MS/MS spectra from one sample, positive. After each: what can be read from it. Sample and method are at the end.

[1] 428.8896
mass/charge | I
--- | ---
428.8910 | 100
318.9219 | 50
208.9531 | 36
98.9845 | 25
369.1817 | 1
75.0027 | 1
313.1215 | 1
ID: C9H16Cl6O4P+; most likely C9H15Cl6O4P as [M+H]+. No structure assigned. Class: Organic phosphoric acids and derivatives. Confidence 1.00. tR 46 s.
Peaks: 208.9531 C3H8Cl2O4P+; 428.8910 C9H16Cl6O4P+ (precursor)
Possible structures for C9H15Cl6O4P [M+H]+ (probability): Tris(1,3-dichloro-2-propyl) phosphate, O=P(OC(CCl)CCl)(OC(CCl)CCl)OC(CCl)CCl, p=0.11; none of these, p=0.89

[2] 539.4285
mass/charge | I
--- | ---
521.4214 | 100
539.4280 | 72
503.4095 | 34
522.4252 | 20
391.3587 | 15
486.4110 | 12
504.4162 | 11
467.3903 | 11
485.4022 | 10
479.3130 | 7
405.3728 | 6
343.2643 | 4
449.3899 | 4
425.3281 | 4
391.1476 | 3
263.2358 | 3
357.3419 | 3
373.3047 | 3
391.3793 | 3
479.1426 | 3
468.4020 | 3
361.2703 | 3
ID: C32H59O6+; most likely C32H58O6 as [M+H]+. No structure assigned. Confidence 0.70. tR 89 s.
Peaks: 391.3587 C26H47O2+; 405.3728 C27H49O2+; 467.3903 C32H51O2+ (H8O4 lost); 503.4095 C32H55O4+ (2 H2O lost); 504.4162 C32H56O4+•; 521.4214 C32H57O5+ (H2O lost); 539.4280 C32H59O6+ (precursor)
Possible structures for C32H58O6 [M+H]+ (probability): 13,20-dioxodotriacontanedioic acid, O=C(O)CCCCCCCCCCCC(=O)CCCCCCC(=O)CCCCCCCCCCCC(=O)O, p=0.11; none of these, p=0.89

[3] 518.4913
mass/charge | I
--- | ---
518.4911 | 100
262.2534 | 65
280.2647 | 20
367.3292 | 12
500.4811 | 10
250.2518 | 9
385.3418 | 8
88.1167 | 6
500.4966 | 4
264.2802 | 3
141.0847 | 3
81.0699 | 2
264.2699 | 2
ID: Ion formula C34H64NO2+; adduct and structure open. Confidence 1.00. tR 317 s.
Peaks: 250.2518 C17H32N+; 262.2534 C18H32N+; 280.2647 C18H34NO+; 500.4811 C34H62NO+ (H2O lost); 518.4911 C34H64NO2+ (precursor)

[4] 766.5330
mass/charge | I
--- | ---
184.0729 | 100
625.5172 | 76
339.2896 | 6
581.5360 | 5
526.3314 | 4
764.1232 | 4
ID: Ion formula C43H77NO8P+; adduct and structure open. Class: Glycerophospholipids. Confidence 1.00. tR 390 s.
Peaks: 184.0729 C5H15NO4P+; 339.2896 C21H39O3+; 526.3314 C28H49NO6P+

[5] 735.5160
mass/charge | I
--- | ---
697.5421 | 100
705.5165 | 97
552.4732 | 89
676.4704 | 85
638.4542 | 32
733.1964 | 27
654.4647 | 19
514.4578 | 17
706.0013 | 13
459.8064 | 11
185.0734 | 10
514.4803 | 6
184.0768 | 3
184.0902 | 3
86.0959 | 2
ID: No confident match or formula. tR 310 s.

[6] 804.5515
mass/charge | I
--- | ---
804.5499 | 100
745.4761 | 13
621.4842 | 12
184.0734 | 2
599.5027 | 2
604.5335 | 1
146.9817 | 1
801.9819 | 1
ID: C44H80NNaO8P+; most likely C44H80NO8P as [M+Na]+. No structure assigned. Class: Glycerophospholipids. Confidence 0.91. tR 361 s.
Peaks: 146.9817 C2H5NaO4P+; 745.4761 C41H71NaO8P+ (C3H9N lost); 804.5499 C44H80NNaO8P+ (precursor)

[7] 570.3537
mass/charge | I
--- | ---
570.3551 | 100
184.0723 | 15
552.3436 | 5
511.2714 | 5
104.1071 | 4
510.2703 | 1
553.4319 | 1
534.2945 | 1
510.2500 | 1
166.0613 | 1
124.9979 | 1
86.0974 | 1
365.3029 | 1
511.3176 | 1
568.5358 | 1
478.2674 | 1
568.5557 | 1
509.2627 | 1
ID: Fragments are those of a lysophosphatidylcholine. Mass fits LPC 22:5, C30H52NO7P, as [M+H]+. Double-bond position and branching are not determined. tR 90 s.
Peaks: 86.0974 C5H12N+; 104.1071 C5H14NO+; 184.0723 C5H15NO4P+; 365.3029 C23H41O3+; 511.3176 C28H48O6P+ (C2H5NO lost); 552.3436 C30H51NO6P+ (H2O lost); 570.3551 C30H53NO7P+ (precursor)

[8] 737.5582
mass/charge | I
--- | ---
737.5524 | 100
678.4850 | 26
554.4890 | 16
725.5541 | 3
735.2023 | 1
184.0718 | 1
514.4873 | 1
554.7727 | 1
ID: C40H79N2NaO6P+; most likely C40H79N2O6P as [M+Na]+. No structure assigned. Confidence 0.99. tR 343 s.
Peaks: 554.4890 C35H65NNaO2+; 678.4850 C37H70NNaO6P+ (C3H9N lost); 737.5524 C40H79N2NaO6P+ (precursor)

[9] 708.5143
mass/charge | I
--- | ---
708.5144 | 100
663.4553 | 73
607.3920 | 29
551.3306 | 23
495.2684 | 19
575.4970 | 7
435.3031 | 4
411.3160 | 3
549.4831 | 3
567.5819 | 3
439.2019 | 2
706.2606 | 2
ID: Not annotated. tR 460 s.

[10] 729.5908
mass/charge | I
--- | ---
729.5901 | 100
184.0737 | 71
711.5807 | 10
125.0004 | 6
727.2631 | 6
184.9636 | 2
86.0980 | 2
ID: Level 3: SM 36:2;O2 | C41H81N2O6P | [M+H]+. tR 361 s.
Peaks: 125.0004 C2H6O4P+; 184.0737 C5H15NO4P+; 711.5807 C41H80N2O5P+ (H2O lost); 729.5901 C41H82N2O6P+ (precursor)

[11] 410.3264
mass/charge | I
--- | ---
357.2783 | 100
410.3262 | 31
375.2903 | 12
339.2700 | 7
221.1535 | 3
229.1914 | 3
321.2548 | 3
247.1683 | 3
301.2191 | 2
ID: ChenoDeoxyCholic acid, CC(CCC(=O)O)C1CCC2C3C(O)CC4CC(O)CCC4(C)C3CCC12C or a close isomer (C24H40O4, [M+NH4]+). Class: Steroids and steroid derivatives. Confidence 0.94. tR 38 s.
Peaks: 339.2700 C24H35O+ (H9NO3 lost); 357.2783 C24H37O2+ (2 H2O + NH3 lost); 375.2903 C24H39O3+ (H2O + NH3 lost); 410.3262 C24H44NO4+ (precursor)
Possible structures for C24H40O4 [M+NH4]+ (probability): Deoxycholic acid, CC(CCC(=O)O)C1CCC2C3CCC4CC(O)CCC4(C)C3CC(O)C12C, p=0.30; ChenoDeoxyCholic acid, CC(CCC(=O)O)C1CCC2C3C(O)CC4CC(O)CCC4(C)C3CCC12C, p=0.11; Hyodeoxycholic acid, CC(CCC(=O)O)C1CCC2C3CC(O)C4CC(O)CCC4(C)C3CCC12C, p=0.09; 11beta,12beta-Dihydroxy-5beta-cholan-24-oic Acid, CC(CCC(=O)O)C1CCC2C3CCC4CCCCC4(C)C3C(O)C(O)C12C, p=0.05; CC(CCC(=O)O)C1CCC2C3CCC4CC(O)CCC4(C)C3C(O)CC12C, p=0.05; none of these, p=0.40

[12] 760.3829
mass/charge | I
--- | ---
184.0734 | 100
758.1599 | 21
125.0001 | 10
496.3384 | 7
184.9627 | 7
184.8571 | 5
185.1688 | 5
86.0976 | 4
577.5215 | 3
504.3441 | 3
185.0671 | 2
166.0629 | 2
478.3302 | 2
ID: Not annotated. tR 404 s.

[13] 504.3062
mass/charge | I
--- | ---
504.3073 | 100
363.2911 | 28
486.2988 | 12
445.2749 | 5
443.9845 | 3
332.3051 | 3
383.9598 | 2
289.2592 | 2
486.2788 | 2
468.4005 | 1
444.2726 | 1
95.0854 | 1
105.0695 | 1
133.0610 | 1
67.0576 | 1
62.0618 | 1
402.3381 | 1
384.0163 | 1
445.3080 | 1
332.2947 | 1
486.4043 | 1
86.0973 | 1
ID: Fragments are those of a lysophosphatidylethanolamine. Mass fits LPE 20:3, C25H46NO7P, as [M+H]+. tR 96 s.
Peaks: 95.0854 C7H11+; 105.0695 C8H9+; 363.2911 C23H39O3+; 486.2988 C25H45NO6P+ (H2O lost); 504.3073 C25H47NO7P+ (precursor)

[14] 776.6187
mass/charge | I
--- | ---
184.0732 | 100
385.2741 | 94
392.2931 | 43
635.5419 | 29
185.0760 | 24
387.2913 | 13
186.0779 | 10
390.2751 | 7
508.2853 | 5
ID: Lipid: PC 35:0 (C43H86NO8P, [M+H]+). tR 425 s.
Peaks: 184.0732 C5H15NO4P+; 385.2741 C25H37O3+; 390.2751 C20H41NO4P+

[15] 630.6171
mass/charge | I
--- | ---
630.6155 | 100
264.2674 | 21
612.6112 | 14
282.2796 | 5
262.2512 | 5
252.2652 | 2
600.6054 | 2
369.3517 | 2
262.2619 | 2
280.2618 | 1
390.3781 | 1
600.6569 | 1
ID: Head-group and chain ions give ceramide: Cer 18:1;O2/24:1, C42H81NO3, [M+H-H2O]+. tR 477 s.
Peaks: 262.2512 C18H32N+; 264.2674 C18H34N+; 280.2618 C18H34NO+; 282.2796 C18H36NO+; 600.6054 C41H78NO+ (CH2O lost); 612.6112 C42H78NO+ (H2O lost); 630.6155 C42H80NO2+ (precursor)

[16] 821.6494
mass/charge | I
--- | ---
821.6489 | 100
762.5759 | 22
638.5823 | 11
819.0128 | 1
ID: C46H91N2NaO6P+; most likely C46H91N2O6P as [M+Na]+. No structure assigned. Class: Sphingolipids. Confidence 0.99. tR 453 s.
Peaks: 762.5759 C43H82NNaO6P+ (C3H9N lost); 821.6489 C46H91N2NaO6P+ (precursor)

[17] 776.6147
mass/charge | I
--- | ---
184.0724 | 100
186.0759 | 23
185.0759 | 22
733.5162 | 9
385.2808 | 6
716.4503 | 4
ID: phosphatidylcholine; PC 35:0; C43H86NO8P; [M+H]+. tR 450 s.
Peaks: 184.0724 C5H15NO4P+

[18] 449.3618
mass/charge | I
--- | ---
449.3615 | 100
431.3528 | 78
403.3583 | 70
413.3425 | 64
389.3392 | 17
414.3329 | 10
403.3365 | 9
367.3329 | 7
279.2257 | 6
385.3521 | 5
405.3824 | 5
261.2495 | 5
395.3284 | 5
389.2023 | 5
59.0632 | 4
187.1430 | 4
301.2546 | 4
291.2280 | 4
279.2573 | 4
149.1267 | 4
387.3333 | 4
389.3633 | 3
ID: Ion formula C28H49O4+; adduct and structure open. Another ion of the same compound would help confirm this. Confidence 0.95. tR 114 s.
Peaks: 389.3392 C26H45O2+ (C2H4O2 lost); 395.3284 C28H43O+ (3 H2O lost); 403.3583 C27H47O2+ (CH2O2 lost); 413.3425 C28H45O2+ (2 H2O lost); 431.3528 C28H47O3+ (H2O lost); 449.3615 C28H49O4+ (precursor)

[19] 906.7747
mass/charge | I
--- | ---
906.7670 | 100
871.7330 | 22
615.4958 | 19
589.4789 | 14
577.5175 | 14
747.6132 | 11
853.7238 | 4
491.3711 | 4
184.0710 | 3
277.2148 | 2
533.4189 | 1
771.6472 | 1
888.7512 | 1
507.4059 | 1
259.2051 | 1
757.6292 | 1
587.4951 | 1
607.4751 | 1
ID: [M+NH4]+ of C55H100O8. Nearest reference: TG 52:3;O2; the fit is partial. Compound class: triacylglycerol. tR 527 s.
Peaks: 277.2148 C18H29O2+; 533.4189 C33H57O5+; 577.5175 C37H69O4+; 871.7330 C55H99O7+ (H2O + NH3 lost); 906.7670 C55H104NO8+ (precursor)

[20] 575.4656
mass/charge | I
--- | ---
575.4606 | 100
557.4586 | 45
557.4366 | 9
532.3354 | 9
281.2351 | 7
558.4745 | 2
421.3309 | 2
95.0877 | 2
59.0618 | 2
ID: Unassigned. tR 113 s.

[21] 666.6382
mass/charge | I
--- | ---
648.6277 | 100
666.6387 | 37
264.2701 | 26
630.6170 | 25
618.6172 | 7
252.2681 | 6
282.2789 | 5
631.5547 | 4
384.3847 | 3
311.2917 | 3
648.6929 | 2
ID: [M+H]+ of Cer 42:1;O3, C42H83NO4. Confidence 0.99. tR 521 s.
Peaks: 252.2681 C17H34N+; 264.2701 C18H34N+; 282.2789 C18H36NO+; 618.6172 C41H80NO2+ (CH4O2 lost); 630.6170 C42H80NO2+ (2 H2O lost); 648.6277 C42H82NO3+ (H2O lost); 666.6387 C42H84NO4+ (precursor)

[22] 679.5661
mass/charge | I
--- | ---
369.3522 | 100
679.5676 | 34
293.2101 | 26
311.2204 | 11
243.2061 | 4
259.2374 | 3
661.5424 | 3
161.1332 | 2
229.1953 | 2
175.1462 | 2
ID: Ion formula C45H75O4+; adduct and structure open. Class: Steroids and steroid derivatives. Confidence 0.98. tR 526 s.
Peaks: 293.2101 C18H29O3+; 311.2204 C18H31O4+; 369.3522 C27H45+; 679.5676 C45H75O4+ (precursor)

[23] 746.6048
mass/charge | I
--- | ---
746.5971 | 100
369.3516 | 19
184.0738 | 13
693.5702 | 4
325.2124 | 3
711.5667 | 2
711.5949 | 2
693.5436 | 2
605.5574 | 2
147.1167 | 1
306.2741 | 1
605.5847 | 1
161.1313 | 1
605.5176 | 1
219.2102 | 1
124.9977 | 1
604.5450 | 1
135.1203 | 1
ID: ether phosphatidylcholine; PC O-34:1; C42H84NO7P; [M+H]+. tR 481 s.
Peaks: 147.1167 C11H15+; 184.0738 C5H15NO4P+; 325.2124 C15H34O5P+; 369.3516 C27H45+; 605.5847 C40H77O3+; 711.5667 C42H80O6P+ (H2O + NH3 lost); 746.5971 C42H85NO7P+ (precursor)

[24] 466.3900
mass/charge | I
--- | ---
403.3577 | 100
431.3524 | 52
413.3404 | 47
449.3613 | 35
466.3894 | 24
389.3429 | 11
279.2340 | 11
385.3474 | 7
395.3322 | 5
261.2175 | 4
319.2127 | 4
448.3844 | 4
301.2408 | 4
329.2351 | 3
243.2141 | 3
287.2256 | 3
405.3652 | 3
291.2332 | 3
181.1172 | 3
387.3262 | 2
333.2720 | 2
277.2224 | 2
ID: Ion formula C28H52NO4+; adduct and structure open. Confidence 1.00. tR 112 s.
Peaks: 385.3474 C27H45O+ (CH7NO3 lost); 389.3429 C26H45O2+ (C2H7NO2 lost); 395.3322 C28H43O+ (H9NO3 lost); 403.3577 C27H47O2+ (CH5NO2 lost); 413.3404 C28H45O2+ (2 H2O + NH3 lost); 431.3524 C28H47O3+ (H2O + NH3 lost); 449.3613 C28H49O4+ (NH3 lost); 466.3894 C28H52NO4+ (precursor)

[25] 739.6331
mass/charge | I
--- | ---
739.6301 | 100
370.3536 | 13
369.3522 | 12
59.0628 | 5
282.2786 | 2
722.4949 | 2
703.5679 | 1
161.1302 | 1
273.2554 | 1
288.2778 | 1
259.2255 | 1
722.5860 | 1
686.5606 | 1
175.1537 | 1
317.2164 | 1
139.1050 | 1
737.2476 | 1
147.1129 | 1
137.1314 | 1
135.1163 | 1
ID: Ion formula C47H83N2O4+; adduct and structure open. Another ion of the same compound would help confirm this. Confidence 0.94. tR 514 s.
Peaks: 135.1163 C10H15+; 147.1129 C6H15N2O2+; 259.2255 C15H31O3+; 282.2786 C18H36NO+; 369.3522 C27H45+; 739.6301 C47H83N2O4+ (precursor)

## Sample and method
Organism or sample type: Homo sapiens
Run details: material: plasma
Title: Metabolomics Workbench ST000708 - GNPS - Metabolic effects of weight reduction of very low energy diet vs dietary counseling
